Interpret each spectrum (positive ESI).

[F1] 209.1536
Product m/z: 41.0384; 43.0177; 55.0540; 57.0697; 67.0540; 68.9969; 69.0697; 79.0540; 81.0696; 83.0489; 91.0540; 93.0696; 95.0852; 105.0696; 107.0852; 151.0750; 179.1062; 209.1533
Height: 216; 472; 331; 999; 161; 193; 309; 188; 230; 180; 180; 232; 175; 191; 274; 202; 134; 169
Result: C13H21O2+; most likely C13H20O2 as [M+H]+. No structure assigned. Retention time: 13.1 min. Collision energy 45.
Peak formulas, by exact mass: 41.0384 C3H5+; 43.0177 C2H3O+; 55.0540 C4H7+; 57.0697 C4H9+; 67.0540 C5H7+; 68.9969 C3HO2+; 69.0697 C5H9+; 79.0540 C6H7+; 81.0696 C6H9+; 83.0489 C5H7O+; 91.0540 C7H7+; 93.0696 C7H9+; 95.0852 C7H11+; 105.0696 C8H9+; 107.0852 C8H11+; 151.0750 C9H11O2+ loss of C4H10; 179.1062 C11H15O2+ loss of C2H6; 209.1533 C13H21O2+ (precursor)

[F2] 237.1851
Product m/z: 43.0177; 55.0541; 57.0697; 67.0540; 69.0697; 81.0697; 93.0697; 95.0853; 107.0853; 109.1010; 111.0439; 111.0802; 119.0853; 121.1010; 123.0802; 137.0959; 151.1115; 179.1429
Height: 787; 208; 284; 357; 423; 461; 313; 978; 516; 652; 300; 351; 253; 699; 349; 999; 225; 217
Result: The ion is C15H25O2+. Retention time: 13.2 min. Collision energy 35.
Peak formulas, by exact mass: 43.0177 C2H3O+; 55.0541 C4H7+; 57.0697 C4H9+; 67.0540 C5H7+; 69.0697 C5H9+; 81.0697 C6H9+; 93.0697 C7H9+; 95.0853 C7H11+; 107.0853 C8H11+; 109.1010 C8H13+; 111.0439 C6H7O2+; 111.0802 C7H11O+; 119.0853 C9H11+; 121.1010 C9H13+; 123.0802 C8H11O+; 137.0959 C9H13O+; 151.1115 C10H15O+ loss of C5H10O; 179.1429 C12H19O+ loss of C3H6O

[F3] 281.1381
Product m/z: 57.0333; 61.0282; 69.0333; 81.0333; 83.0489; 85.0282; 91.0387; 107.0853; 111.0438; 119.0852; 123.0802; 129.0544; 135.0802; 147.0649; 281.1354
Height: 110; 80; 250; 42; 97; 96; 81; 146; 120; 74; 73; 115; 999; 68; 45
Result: The ion is C15H21O5+. Retention time: 13.5 min. Collision energy 20.
Peak formulas, by exact mass: 57.0333 C3H5O+; 61.0282 C2H5O2+; 69.0333 C4H5O+; 81.0333 C5H5O+; 83.0489 C5H7O+; 85.0282 C4H5O2+; 91.0387 C3H7O3+; 107.0853 C8H11+; 111.0438 C6H7O2+; 119.0852 C9H11+; 123.0802 C8H11O+; 129.0544 C6H9O3+; 135.0802 C9H11O+; 147.0649 C6H11O4+; 281.1354 C15H21O5+ (precursor)
Chance of each structure for C15H22O6 [M+H-H2O]+: Cc1ccc(C2OC(CO)C(O)C(C(O)CO)O2)cc1C: 0.27; Cc1ccc(C2OCC(O)C(C(O)C(O)CO)O2)cc1C: 0.09; Cc1ccc(C2OCC(O)C(C(O)C(O)CO)O2)c(C)c1: 0.07; something else: 0.57

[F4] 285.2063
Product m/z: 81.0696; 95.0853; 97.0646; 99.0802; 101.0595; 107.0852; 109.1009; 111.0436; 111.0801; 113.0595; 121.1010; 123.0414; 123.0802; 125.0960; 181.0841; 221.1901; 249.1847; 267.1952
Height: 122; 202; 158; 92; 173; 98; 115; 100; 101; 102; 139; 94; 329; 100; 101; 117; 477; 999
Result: The ion is C16H29O4+. Another ion of the same compound would help confirm this. Retention time: 13.1 min. Collision energy 20.
Peak formulas, by exact mass: 81.0696 C6H9+; 95.0853 C7H11+; 97.0646 C6H9O+; 99.0802 C6H11O+; 101.0595 C5H9O2+; 107.0852 C8H11+; 109.1009 C8H13+; 111.0436 C6H7O2+; 111.0801 C7H11O+; 113.0595 C6H9O2+; 121.1010 C9H13+; 123.0802 C8H11O+; 125.0960 C8H13O+; 221.1901 C15H25O+ loss of CH2O2 + H2O; 249.1847 C16H25O2+ loss of 2 H2O; 267.1952 C16H27O3+ loss of H2O

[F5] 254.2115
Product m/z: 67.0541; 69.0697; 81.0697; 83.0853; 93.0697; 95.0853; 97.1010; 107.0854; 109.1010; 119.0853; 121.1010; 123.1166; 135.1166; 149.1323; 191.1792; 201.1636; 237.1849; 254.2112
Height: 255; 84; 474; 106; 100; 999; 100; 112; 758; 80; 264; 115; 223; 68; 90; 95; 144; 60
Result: The ion is C15H28NO2+. Retention time: 13.3 min. Collision energy 20.
Peak formulas, by exact mass: 67.0541 C5H7+; 69.0697 C5H9+; 81.0697 C6H9+; 83.0853 C6H11+; 93.0697 C7H9+; 95.0853 C7H11+; 97.1010 C7H13+; 107.0854 C8H11+; 109.1010 C8H13+; 119.0853 C9H11+; 121.1010 C9H13+; 123.1166 C9H15+; 135.1166 C10H15+; 149.1323 C11H17+; 191.1792 C14H23+ loss of CH5NO2; 201.1636 C15H21+ loss of 2 H2O + NH3; 237.1849 C15H25O2+ loss of NH3; 254.2112 C15H28NO2+ (precursor)

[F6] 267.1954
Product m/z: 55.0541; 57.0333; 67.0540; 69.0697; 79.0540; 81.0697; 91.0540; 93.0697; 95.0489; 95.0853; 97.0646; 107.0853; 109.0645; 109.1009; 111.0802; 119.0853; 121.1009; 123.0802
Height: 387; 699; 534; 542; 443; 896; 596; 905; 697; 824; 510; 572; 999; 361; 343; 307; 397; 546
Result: The ion is C16H27O3+. Retention time: 13.1 min. Collision energy 35.
Peak formulas, by exact mass: 55.0541 C4H7+; 57.0333 C3H5O+; 67.0540 C5H7+; 69.0697 C5H9+; 79.0540 C6H7+; 81.0697 C6H9+; 91.0540 C7H7+; 93.0697 C7H9+; 95.0489 C6H7O+; 95.0853 C7H11+; 97.0646 C6H9O+; 107.0853 C8H11+; 109.0645 C7H9O+; 109.1009 C8H13+; 111.0802 C7H11O+; 119.0853 C9H11+; 121.1009 C9H13+; 123.0802 C8H11O+

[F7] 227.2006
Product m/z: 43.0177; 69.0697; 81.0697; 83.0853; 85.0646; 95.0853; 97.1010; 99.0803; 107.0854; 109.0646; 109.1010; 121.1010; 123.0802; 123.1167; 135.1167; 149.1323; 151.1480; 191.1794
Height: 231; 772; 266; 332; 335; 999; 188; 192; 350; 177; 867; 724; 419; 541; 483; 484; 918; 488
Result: C14H27O2+; most likely C14H26O2 as [M+H]+. No structure assigned. Retention time: 13.6 min. Collision energy 20.
Peak formulas, by exact mass: 43.0177 C2H3O+; 69.0697 C5H9+; 81.0697 C6H9+; 83.0853 C6H11+; 85.0646 C5H9O+; 95.0853 C7H11+; 97.1010 C7H13+; 99.0803 C6H11O+; 107.0854 C8H11+; 109.0646 C7H9O+; 109.1010 C8H13+; 121.1010 C9H13+; 123.0802 C8H11O+; 123.1167 C9H15+; 149.1323 C11H17+ loss of C3H10O2; 151.1480 C11H19+ loss of C3H8O2; 191.1794 C14H23+ loss of 2 H2O

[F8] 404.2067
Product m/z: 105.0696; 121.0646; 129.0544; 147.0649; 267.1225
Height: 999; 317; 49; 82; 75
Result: C22H30NO6+; most likely C22H26O6 as [M+NH4]+. No structure assigned. Retention time: 13.0 min. Collision energy 20.
Peak formulas, by exact mass: 105.0696 C8H9+; 121.0646 C8H9O+; 129.0544 C6H9O3+; 147.0649 C6H11O4+; 267.1225 C14H19O5+
Chance of each structure for C22H26O6 [M+NH4]+: Cc1ccc(C2OC3COC(c4ccc(C)cc4)OC3C(C(O)CO)O2)cc1: 0.47; Cc1ccc(C2OCC(C(O)C(O)C3COC(c4ccc(C)cc4)O3)O2)cc1: 0.09; Cc1ccccc1C1OC2COC(c3ccccc3C)OC2C(C(O)CO)O1: 0.04; Cc1ccc(C2OCC(C3OC(c4ccc(C)cc4)OC3C(O)CO)O2)cc1: 0.03; something else: 0.37

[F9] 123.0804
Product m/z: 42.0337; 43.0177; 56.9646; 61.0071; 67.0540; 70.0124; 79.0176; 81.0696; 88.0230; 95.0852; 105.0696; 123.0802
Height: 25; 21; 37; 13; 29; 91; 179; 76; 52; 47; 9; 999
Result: C8H11O+; most likely C8H10O as [M+H]+. No structure assigned. Retention time: 13.0 min. Collision energy 20.
Peak formulas, by exact mass: 43.0177 C2H3O+ loss of C6H8; 67.0540 C5H7+ loss of C3H4O; 79.0176 C5H3O+ loss of C3H8; 81.0696 C6H9+ loss of C2H2O; 95.0852 C7H11+ loss of CO; 105.0696 C8H9+ loss of H2O; 123.0802 C8H11O+ (precursor)

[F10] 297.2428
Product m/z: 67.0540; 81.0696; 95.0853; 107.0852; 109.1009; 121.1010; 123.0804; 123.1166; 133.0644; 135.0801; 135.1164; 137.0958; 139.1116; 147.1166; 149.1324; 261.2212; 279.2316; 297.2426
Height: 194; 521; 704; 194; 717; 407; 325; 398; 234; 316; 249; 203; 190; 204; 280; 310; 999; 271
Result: The ion is C18H33O3+. Retention time: 13.5 min. Collision energy 20.
Peak formulas, by exact mass: 67.0540 C5H7+; 81.0696 C6H9+; 95.0853 C7H11+; 107.0852 C8H11+; 109.1009 C8H13+; 121.1010 C9H13+; 123.0804 C8H11O+; 123.1166 C9H15+; 133.0644 C9H9O+; 135.0801 C9H11O+; 135.1164 C10H15+; 137.0958 C9H13O+; 139.1116 C9H15O+; 147.1166 C11H15+; 149.1324 C11H17+; 261.2212 C18H29O+ loss of 2 H2O; 279.2316 C18H31O2+ loss of H2O; 297.2426 C18H33O3+ (precursor)

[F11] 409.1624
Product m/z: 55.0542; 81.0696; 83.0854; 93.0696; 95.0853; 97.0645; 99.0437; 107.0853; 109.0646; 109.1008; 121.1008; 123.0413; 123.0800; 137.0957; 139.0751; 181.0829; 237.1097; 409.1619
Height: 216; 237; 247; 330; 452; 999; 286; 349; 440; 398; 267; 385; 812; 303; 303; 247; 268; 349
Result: C22H26NaO6+; most likely C22H26O6 as [M+Na]+. No structure assigned. Another ion of the same compound would help confirm this. Retention time: 13.1 min. Collision energy 45.
Peak formulas, by exact mass: 55.0542 C4H7+; 81.0696 C6H9+; 83.0854 C6H11+; 93.0696 C7H9+; 95.0853 C7H11+; 97.0645 C6H9O+; 99.0437 C5H7O2+; 107.0853 C8H11+; 109.0646 C7H9O+; 109.1008 C8H13+; 121.1008 C9H13+; 123.0413 C5H8NaO2+; 123.0800 C8H11O+; 137.0957 C9H13O+; 139.0751 C8H11O2+; 181.0829 C8H14NaO3+; 237.1097 C11H18NaO4+; 409.1619 C22H26NaO6+ (precursor)

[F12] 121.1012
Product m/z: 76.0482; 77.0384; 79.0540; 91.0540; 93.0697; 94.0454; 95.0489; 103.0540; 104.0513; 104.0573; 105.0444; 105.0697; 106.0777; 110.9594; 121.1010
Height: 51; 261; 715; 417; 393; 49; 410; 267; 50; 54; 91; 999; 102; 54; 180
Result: The ion is C9H13+. Likely class: Benzene and substituted derivatives. Retention time: 13.6 min. Collision energy 35.
Peak formulas, by exact mass: 77.0384 C6H5+ loss of C3H8; 79.0540 C6H7+ loss of C3H6; 91.0540 C7H7+ loss of C2H6; 93.0697 C7H9+ loss of C2H4; 105.0697 C8H9+ loss of CH4; 106.0777 C8H10+•; 121.1010 C9H13+ (precursor)

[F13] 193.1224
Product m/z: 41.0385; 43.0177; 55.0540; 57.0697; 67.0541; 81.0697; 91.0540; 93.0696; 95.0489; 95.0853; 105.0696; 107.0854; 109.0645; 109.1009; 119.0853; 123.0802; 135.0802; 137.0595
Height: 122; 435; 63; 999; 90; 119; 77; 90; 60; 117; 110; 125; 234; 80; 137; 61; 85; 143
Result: The ion is C12H17O2+. Retention time: 13.2 min. Collision energy 35.
Peak formulas, by exact mass: 41.0385 C3H5+; 43.0177 C2H3O+; 55.0540 C4H7+; 57.0697 C4H9+; 67.0541 C5H7+; 81.0697 C6H9+; 91.0540 C7H7+; 93.0696 C7H9+; 95.0489 C6H7O+ loss of C6H10O; 95.0853 C7H11+ loss of C5H6O2; 105.0696 C8H9+ loss of C4H8O2; 107.0854 C8H11+ loss of C4H6O2; 109.0645 C7H9O+ loss of C5H8O; 109.1009 C8H13+ loss of C4H4O2; 119.0853 C9H11+ loss of C3H6O2; 123.0802 C8H11O+ loss of C4H6O; 135.0802 C9H11O+ loss of C3H6O; 137.0595 C8H9O2+ loss of C4H8

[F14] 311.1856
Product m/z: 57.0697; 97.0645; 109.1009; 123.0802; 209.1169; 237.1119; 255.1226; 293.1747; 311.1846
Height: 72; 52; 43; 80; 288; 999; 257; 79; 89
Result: C17H27O5+; most likely C17H26O5 as [M+H]+. No structure assigned. Retention time: 13.2 min. Collision energy 20.
Peak formulas, by exact mass: 57.0697 C4H9+; 97.0645 C6H9O+; 109.1009 C8H13+; 123.0802 C8H11O+; 209.1169 C12H17O3+; 237.1119 C13H17O4+ loss of C4H10O; 255.1226 C13H19O5+ loss of C4H8; 293.1747 C17H25O4+ loss of H2O; 311.1846 C17H27O5+ (precursor)

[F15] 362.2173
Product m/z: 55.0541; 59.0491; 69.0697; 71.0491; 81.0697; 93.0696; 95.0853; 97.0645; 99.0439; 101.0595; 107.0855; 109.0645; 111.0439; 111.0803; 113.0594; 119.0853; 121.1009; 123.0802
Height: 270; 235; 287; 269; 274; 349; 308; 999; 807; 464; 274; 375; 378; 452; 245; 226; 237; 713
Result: C17H32NO7+; most likely C17H28O7 as [M+NH4]+. No structure assigned. Retention time: 13.3 min. Collision energy 35.
Peak formulas, by exact mass: 55.0541 C4H7+; 59.0491 C3H7O+; 69.0697 C5H9+; 71.0491 C4H7O+; 81.0697 C6H9+; 93.0696 C7H9+; 95.0853 C7H11+; 97.0645 C6H9O+; 99.0439 C5H7O2+; 101.0595 C5H9O2+; 107.0855 C8H11+; 109.0645 C7H9O+; 111.0439 C6H7O2+; 111.0803 C7H11O+; 113.0594 C6H9O2+; 119.0853 C9H11+; 121.1009 C9H13+; 123.0802 C8H11O+

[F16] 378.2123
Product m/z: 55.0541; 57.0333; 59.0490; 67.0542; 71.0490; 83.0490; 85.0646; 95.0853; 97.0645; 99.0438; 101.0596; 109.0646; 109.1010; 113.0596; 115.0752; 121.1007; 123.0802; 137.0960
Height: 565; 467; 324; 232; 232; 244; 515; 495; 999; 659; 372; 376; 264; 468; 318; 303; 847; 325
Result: C17H32NO8+; most likely C17H28O8 as [M+NH4]+. No structure assigned. Retention time: 13.7 min. Collision energy 35.
Peak formulas, by exact mass: 55.0541 C4H7+; 57.0333 C3H5O+; 59.0490 C3H7O+; 67.0542 C5H7+; 71.0490 C4H7O+; 83.0490 C5H7O+; 85.0646 C5H9O+; 95.0853 C7H11+; 97.0645 C6H9O+; 99.0438 C5H7O2+; 101.0596 C5H9O2+; 109.0646 C7H9O+; 109.1010 C8H13+; 113.0596 C6H9O2+; 115.0752 C6H11O2+; 121.1007 C9H13+; 123.0802 C8H11O+; 137.0960 C9H13O+

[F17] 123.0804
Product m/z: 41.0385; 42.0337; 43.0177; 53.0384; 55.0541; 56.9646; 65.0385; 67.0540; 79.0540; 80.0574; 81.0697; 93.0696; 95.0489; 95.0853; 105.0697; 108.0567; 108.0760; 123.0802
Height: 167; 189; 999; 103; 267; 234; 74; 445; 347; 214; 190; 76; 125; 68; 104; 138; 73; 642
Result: The ion is C8H11O+. Retention time: 13.1 min. Collision energy 45.
Peak formulas, by exact mass: 41.0385 C3H5+ loss of C5H6O; 43.0177 C2H3O+ loss of C6H8; 53.0384 C4H5+ loss of C4H6O; 55.0541 C4H7+ loss of C4H4O; 65.0385 C5H5+ loss of C3H6O; 67.0540 C5H7+ loss of C3H4O; 79.0540 C6H7+ loss of C2H4O; 81.0697 C6H9+ loss of C2H2O; 93.0696 C7H9+ loss of CH2O; 95.0489 C6H7O+ loss of C2H4; 95.0853 C7H11+ loss of CO; 105.0697 C8H9+ loss of H2O; 108.0567 C7H8O+•; 123.0802 C8H11O+ (precursor)

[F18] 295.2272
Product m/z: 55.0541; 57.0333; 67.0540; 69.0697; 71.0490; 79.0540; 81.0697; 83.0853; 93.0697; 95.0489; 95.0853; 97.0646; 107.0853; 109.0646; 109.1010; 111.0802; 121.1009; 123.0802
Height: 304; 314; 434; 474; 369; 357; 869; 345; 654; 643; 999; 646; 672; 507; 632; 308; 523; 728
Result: The ion is C18H31O3+. Retention time: 13.7 min. Collision energy 35.
Peak formulas, by exact mass: 55.0541 C4H7+; 57.0333 C3H5O+; 67.0540 C5H7+; 69.0697 C5H9+; 71.0490 C4H7O+; 79.0540 C6H7+; 81.0697 C6H9+; 83.0853 C6H11+; 93.0697 C7H9+; 95.0489 C6H7O+; 95.0853 C7H11+; 97.0646 C6H9O+; 107.0853 C8H11+; 109.0646 C7H9O+; 109.1010 C8H13+; 111.0802 C7H11O+; 121.1009 C9H13+; 123.0802 C8H11O+

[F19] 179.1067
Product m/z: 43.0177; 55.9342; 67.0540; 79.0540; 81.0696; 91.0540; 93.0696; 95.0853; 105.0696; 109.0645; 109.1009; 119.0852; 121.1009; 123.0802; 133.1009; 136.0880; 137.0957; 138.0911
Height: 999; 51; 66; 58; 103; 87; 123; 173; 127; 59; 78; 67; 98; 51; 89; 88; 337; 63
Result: The ion is C11H15O2+. Retention time: 13.3 min. Collision energy 35.
Peak formulas, by exact mass: 43.0177 C2H3O+; 67.0540 C5H7+; 79.0540 C6H7+; 81.0696 C6H9+ loss of C5H6O2; 91.0540 C7H7+ loss of C4H8O2; 93.0696 C7H9+ loss of C4H6O2; 95.0853 C7H11+ loss of C4H4O2; 105.0696 C8H9+ loss of C3H6O2; 109.0645 C7H9O+ loss of C4H6O; 109.1009 C8H13+ loss of C3H2O2; 119.0852 C9H11+ loss of C2H4O2; 121.1009 C9H13+ loss of C2H2O2; 123.0802 C8H11O+ loss of C3H4O; 133.1009 C10H13+ loss of CH2O2; 137.0957 C9H13O+ loss of C2H2O

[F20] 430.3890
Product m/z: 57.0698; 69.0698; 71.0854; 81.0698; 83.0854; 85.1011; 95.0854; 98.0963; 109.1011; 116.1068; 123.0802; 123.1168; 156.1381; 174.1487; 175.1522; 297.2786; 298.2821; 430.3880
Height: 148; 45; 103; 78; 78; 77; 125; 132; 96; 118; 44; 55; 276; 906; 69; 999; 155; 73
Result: C25H52NO4+; most likely C25H51NO4 as [M+H]+. No structure assigned. Retention time: 13.6 min. Collision energy 35.
Peak formulas, by exact mass: 57.0698 C4H9+; 69.0698 C5H9+; 71.0854 C5H11+; 81.0698 C6H9+; 83.0854 C6H11+; 85.1011 C6H13+; 95.0854 C7H11+; 98.0963 C6H12N+; 109.1011 C8H13+; 116.1068 C6H14NO+; 123.0802 C8H11O+; 123.1168 C9H15+; 156.1381 C9H18NO+; 174.1487 C9H20NO2+; 297.2786 C19H37O2+; 430.3880 C25H52NO4+ (precursor)
Chance of each structure for C25H51NO4 [M+H]+: CCCCCCCCCCCCCCCC(=O)OC(C)CN(CC(C)O)CC(C)O (in silico): 0.19; something else: 0.81

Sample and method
Source: Homo sapiens
Acquired on: Thermo Orbitrap Fusion Lumos Tribrid
This injection: material: CAR-T cells; treatment: rapamycin (mTOR inhibitor); health: leukemia, short-term responder to CD19 CAR T therapy; method: reversed-phase positive mode
Project: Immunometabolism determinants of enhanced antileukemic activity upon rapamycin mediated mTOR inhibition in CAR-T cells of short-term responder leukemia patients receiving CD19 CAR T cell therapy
